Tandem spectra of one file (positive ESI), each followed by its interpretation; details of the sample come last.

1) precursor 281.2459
S [above 33% of base peak]: 81.070 [C6H9+], 83.085 [C6H11+], 95.085 [C7H11+], 97.101 [C7H13+], 107.085 [C8H11+], 109.101 [C8H13+], 123.116 [C9H15+], 141.127 [C9H17O+]
M [8-33%]: 79.054 [C6H7+], 91.054 [C7H7+], 105.070 [C8H9+], 111.116 [C8H15+], 119.085 [C9H11+], 121.101 [C9H13+], 133.101 [C10H13+], 147.116 [C11H15+], 161.132, 245.226 [C18H29+]
What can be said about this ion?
Composition C18H33O2+; not identified further. Confidence 1.00. RT 5.8 min.

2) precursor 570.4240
S [above 33% of base peak]: 89.059, 133.086, 181.097 [C9H13N2O2+], 237.159 [C13H21N2O2+], 441.273 [C26H37N2O4+]
M [8-33%]: 177.112, 219.174 [C15H23O+], 329.148 [C18H21N2O4+], 371.227, 385.211 [C22H29N2O4+]
W [below 8%]: 149.059 [C9H9O2+], 283.174
What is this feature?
[M+NH4]+ of C34H52N2O4: Antioxidant 1024, CC(C)(C)c1cc(CCC(=O)NNC(=O)CCc2cc(C(C)(C)C)c(O)c(C(C)(C)C)c2)cc(C(C)(C)C)c1O. Confidence 0.92. RT 6.0 min.
Ranked candidates for C34H52N2O4 [M+NH4]+: Antioxidant 1024, CC(C)(C)c1cc(CCC(=O)NNC(=O)CCc2cc(C(C)(C)C)c(O)c(C(C)(C)C)c2)cc(C(C)(C)C)c1O 92%; not listed 8%

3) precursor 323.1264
S [above 33% of base peak]: 323.127 [C20H19O4+ precursor]
M [8-33%]: 281.116 [C18H17O3+], 295.132 [C19H19O3+]
W [below 8%]: 182.072, 183.080 [C13H11O+], 221.059 [C15H9O2+], 225.091 [C15H13O2+], 235.075 [C16H11O2+], 253.085 [C16H13O3+], 253.122 [C17H17O2+], 263.106 [C18H15O2+], 264.114 [C18H16O2+•], 266.093, 267.137 [C18H19O2+], 278.129 [C19H18O2+•], 280.108 [C18H16O3+•], 306.125, 308.103
Which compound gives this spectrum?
Composition C20H19O4+; not identified further. Confidence 0.99. RT 5.6 min.

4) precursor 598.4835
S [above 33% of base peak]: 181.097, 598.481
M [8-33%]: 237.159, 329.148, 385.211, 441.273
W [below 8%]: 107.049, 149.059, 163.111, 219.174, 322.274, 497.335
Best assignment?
No confident match or formula. RT 5.9 min.

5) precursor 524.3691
S [above 33% of base peak]: 104.107 [C5H14NO+], 184.073 [C5H15NO4P+]
M [8-33%]: 86.096 [C5H12N+], 125.000 [C2H6O4P+], 506.359 [C26H53NO6P+], 524.370 [C26H55NO7P+ precursor]
Which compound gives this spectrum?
Level 3: LPC 18:0 | C26H54NO7P | [M+H]+. RT 5.6 min.

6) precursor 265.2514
S [above 33% of base peak]: 81.070 [C6H9+], 95.085 [C7H11+], 247.241 [C18H31+], 265.252 [C18H33O+ precursor]
M [8-33%]: 83.085 [C6H11+], 93.070 [C7H9+], 97.101 [C7H13+], 107.085 [C8H11+], 109.101 [C8H13+], 111.116 [C8H15+], 121.101 [C9H13+], 123.116 [C9H15+], 135.116 [C10H15+], 137.132 [C10H17+], 149.132 [C11H17+], 163.148 [C12H19+], 177.163 [C13H21+]
W [below 8%]: 97.065 [C6H9O+]
What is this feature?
Composition C18H33O+; not identified further. Class: Fatty Acyls. Confidence 1.00. RT 5.7 min.

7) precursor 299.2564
S [above 33% of base peak]: 81.070 [C6H9+], 83.085 [C6H11+], 95.085 [C7H11+], 97.101 [C7H13+], 107.085 [C8H11+], 109.101 [C8H13+], 111.117 [C8H15+], 123.116 [C9H15+], 133.101 [C10H13+], 141.127 [C9H17O+], 245.226 [C18H29+], 263.236 [C18H31O+]
M [8-33%]: 121.101 [C9H13+], 147.117 [C11H15+], 161.132 [C12H17+], 215.106, 253.252 [C17H33O+], 299.261 [C18H35O3+ precursor]
Identity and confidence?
Composition C18H35O3+; not identified further. Confidence 1.00. RT 6.0 min.

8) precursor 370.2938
S [above 33% of base peak]: 121.064 [C8H9O+], 165.091 [C10H13O2+], 227.127 [C12H19O4+]
M [8-33%]: 85.101 [C6H13+], 89.060, 119.085 [C9H11+], 133.086
W [below 8%]: 93.070 [C7H9+], 120.089, 139.075 [C8H11O2+]
Identity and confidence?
Likely formula C21H36O4 ([M+NH4]+, ion C21H40NO4+). Class: Phenol ethers. Confidence 0.99. RT 5.6 min.
Ranked candidates for C21H36O4 [M+NH4]+: CCCCCCC(C)(C)c1ccc(OCCOCCOCCO)cc1 29%; not listed 71%

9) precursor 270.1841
S [above 33% of base peak]: 214.158 [C15H20N+], 270.185 [C18H24NO+ precursor]
M [8-33%]: 212.143 [C15H18N+]
W [below 8%]: 120.044 [C7H6NO+], 172.111 [C12H14N+]
What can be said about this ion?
Likely formula C18H23NO ([M+H]+, ion C18H24NO+). Class: Indoles and derivatives. Confidence 0.88. RT 5.6 min.

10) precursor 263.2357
S [above 33% of base peak]: 81.070 [C6H9+], 95.085 [C7H11+], 109.101 [C8H13+], 245.226 [C18H29+], 263.236 [C18H31O+ precursor]
M [8-33%]: 79.054 [C6H7+], 93.070 [C7H9+], 105.070 [C8H9+], 107.085 [C8H11+], 119.085 [C9H11+], 121.101 [C9H13+], 123.116 [C9H15+], 133.101 [C10H13+], 135.116 [C10H15+], 147.116 [C11H15+], 149.132 [C11H17+], 161.132 [C12H17+], 175.148 [C13H19+]
Identity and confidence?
Composition C18H31O+; not identified further. Class: Fatty Acyls. Confidence 1.00. RT 5.8 min.

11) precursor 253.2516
S [above 33% of base peak]: 81.070 [C6H9+], 95.085 [C7H11+], 109.101 [C8H13+], 123.116 [C9H15+], 141.127 [C9H17O+], 253.252 [C17H33O+ precursor]
M [8-33%]: 83.085 [C6H11+], 97.101 [C7H13+], 111.116 [C8H15+], 137.132 [C10H17+], 169.158 [C11H21O+], 235.241 [C17H31+]
W [below 8%]: 151.148 [C11H19+]
What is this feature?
Composition C17H33O+; not identified further. Confidence 1.00. RT 5.8 min.

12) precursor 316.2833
S [above 33% of base peak]: 81.070 [C6H9+], 83.085 [C6H11+], 95.085 [C7H11+], 97.101 [C7H13+], 109.101 [C8H13+], 111.117 [C8H15+], 123.116 [C9H15+], 141.127 [C9H17O+], 147.116 [C11H15+], 245.226 [C18H29+], 263.236 [C18H31O+], 281.246 [C18H33O2+], 299.257 [C18H35O3+]
M [8-33%]: 107.085 [C8H11+], 121.101 [C9H13+], 133.101 [C10H13+], 137.132 [C10H17+], 161.132 [C12H17+]
What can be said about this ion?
Composition C18H38NO3+; not identified further. Class: Fatty Acyls. Confidence 1.00. RT 5.9 min.

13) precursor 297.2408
S [above 33% of base peak]: 81.070 [C6H9+], 95.085 [C7H11+], 183.137 [C11H19O2+], 279.231 [C18H31O2+]
M [8-33%]: 93.070 [C7H9+], 107.085 [C8H11+], 109.101 [C8H13+], 121.101 [C9H13+], 123.116 [C9H15+], 135.116 [C10H15+], 139.111 [C9H15O+], 169.158 [C11H21O+], 251.236 [C17H31O+], 261.220 [C18H29O+]
W [below 8%]: 79.054 [C6H7+], 83.085 [C6H11+], 97.101 [C7H13+], 141.127 [C9H17O+]
Identity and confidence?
Composition C18H33O3+; not identified further. Confidence 1.00. RT 5.5 min.

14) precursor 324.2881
S [above 33% of base peak]: 81.070 [C6H9+], 83.085 [C6H11+], 85.101 [C6H13+], 95.085 [C7H11+], 97.101 [C7H13+], 107.085 [C8H11+], 109.101 [C8H13+], 121.101 [C9H13+], 135.116 [C10H15+], 139.111 [C9H15O+], 149.132 [C11H17+], 163.148 [C12H19+], 247.241 [C18H31+], 265.252 [C18H33O+]
M [8-33%]: 93.070 [C7H9+], 153.127 [C10H17O+], 177.163 [C13H21+], 324.292 [C20H38NO2+ precursor]
What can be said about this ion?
Composition C20H38NO2+; not identified further. Confidence 0.98. RT 5.7 min.

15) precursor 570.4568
S [above 33% of base peak]: 89.060 [C4H9O2+], 133.086 [C6H13O3+], 371.227 [C16H35O9+]
M [8-33%]: 177.112 [C8H17O4+], 181.097, 441.275
W [below 8%]: 237.159, 315.127, 329.150, 385.212
Annotation?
Likely formula C29H60O9 ([M+NH4]+, ion C29H64NO9+). Class: Organooxygen compounds. Confidence 0.94. RT 6.0 min.
Ranked candidates for C29H60O9 [M+NH4]+: CCCCCCCCCCCC(C)OCCOCCOCCOCCOCCOCCOCCOCCO 26%; CCCCCCCCCCCCCOCCOCCOCCOCCOCCOCCOCCOCCO 14%; CCCCCCCCCCC(CC)OCCOCCOCCOCCOCCOCCOCCOCCO (in silico) 4%; CCCCCCC(CCCCCC)OCCOCCOCCOCCOCCOCCOCCOCCO (in silico) 3%; not listed 53%

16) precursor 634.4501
S [above 33% of base peak]: 89.059 [C4H9O2+], 133.085 [C6H13O3+], 291.231 [C19H31O2+]
M [8-33%]: 85.101 [C6H13+], 87.044 [C4H7O2+], 121.064 [C8H9O+], 147.080 [C10H11O+], 165.091 [C10H13O2+], 177.112 [C8H17O4+], 247.205 [C17H27O+], 617.424 [C33H61O10+]
W [below 8%]: 131.070 [C6H11O3+], 149.096 [C10H13O+], 163.111 [C11H15O+], 209.117 [C12H17O3+], 335.257 [C21H35O3+], 634.451 [C33H64NO10+ precursor]
Which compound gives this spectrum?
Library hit: Nonoxynol-9; C33H60O10; [M+NH4]+; CCCCCCCCCc1ccc(OCCOCCOCCOCCOCCOCCOCCOCCOCCO)cc1. Belongs to Benzenoids / Phenol ethers. RT 5.6 min.

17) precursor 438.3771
S [above 33% of base peak]: 89.060, 133.085, 239.148 [C10H23O6+]
M [8-33%]: 85.101 [C6H13+], 177.112, 421.351 [C23H49O6+]
W [below 8%]: 140.068, 151.096 [C6H15O4+], 195.122 [C8H19O5+]
What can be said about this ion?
Likely formula C23H48O6 ([M+NH4]+, ion C23H52NO6+). Class: Organooxygen compounds. Confidence 0.98. RT 5.9 min.
Ranked candidates for C23H48O6 [M+NH4]+: 2-[2-[2-[2-(2-tridecoxyethoxy)ethoxy]ethoxy]ethoxy]ethanol, CCCCCCCCCCCCCOCCOCCOCCOCCOCCO 30%; not listed 70%

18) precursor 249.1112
S [above 33% of base peak]: 133.064 [C9H9O+]
M [8-33%]: 151.075 [C9H11O2+], 249.111 [C14H17O4+ precursor]
W [below 8%]: 99.044 [C5H7O2+], 107.085 [C8H11+]
Annotation?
Composition C14H17O4+; not identified further. Confidence 1.00. RT 5.8 min.

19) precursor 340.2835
S [above 33% of base peak]: 340.284 [C20H38NO3+ precursor]
M [8-33%]: 83.085 [C6H11+], 97.101 [C7H13+], 280.263 [C18H34NO+], 298.273 [C18H36NO2+]
W [below 8%]: 81.070 [C6H9+], 95.085 [C7H11+], 109.101 [C8H13+], 111.117 [C8H15+], 121.101 [C9H13+], 123.116 [C9H15+], 133.101 [C10H13+], 142.159 [C9H20N+], 147.117 [C11H15+], 161.132 [C12H17+], 245.226 [C18H29+], 263.236 [C18H31O+], 322.273 [C20H36NO2+]
Best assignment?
Composition C20H38NO3+; not identified further. Confidence 1.00. RT 5.9 min.

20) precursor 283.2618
S [above 33% of base peak]: 81.070 [C6H9+], 83.085 [C6H11+], 85.101 [C6H13+], 93.070 [C7H9+], 95.085 [C7H11+], 97.064 [C6H9O+], 97.101 [C7H13+], 107.085 [C8H11+], 109.101 [C8H13+], 121.101 [C9H13+], 125.096 [C8H13O+], 135.116 [C10H15+], 139.111 [C9H15O+], 149.132 [C11H17+], 163.148, 177.163, 247.241 [C18H31+], 265.252 [C18H33O+]
Which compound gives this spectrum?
Composition C18H35O2+; not identified further. Confidence 1.00. RT 5.7 min.

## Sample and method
Species: Homo sapiens
MS platform: Q Exactive
Study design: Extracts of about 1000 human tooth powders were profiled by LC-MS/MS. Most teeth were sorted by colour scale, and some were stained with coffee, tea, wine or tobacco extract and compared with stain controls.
Extract: methanol-water (1:1)
Material: tooth powder
Method: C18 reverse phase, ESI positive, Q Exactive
Clinical group: no disease reported
Study: phase2 1000 teeth
MassIVE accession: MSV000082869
